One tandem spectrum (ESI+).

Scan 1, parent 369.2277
125.0962=100  369.2274=95 [C20H33O6+ precursor]  97.1013=78 [C7H13+]  189.1123=77 [C9H17O4+ (loss of C11H16O2)]  153.0911=41 [C9H13O2+]  107.0856=33 [C8H11+]  269.1059=32  351.1826=26  227.1285=23 [C12H19O4+ (loss of C8H14O2)]  83.0857=22 [C6H11+]
Call: Composition C20H33O6+; not identified further. This ion alone may not settle the call. RT 4.1 min.

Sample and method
Species named by the depositors: Homo sapiens
Instrument: Q Exactive
Run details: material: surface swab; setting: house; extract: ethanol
Study: Homechem LCMS data
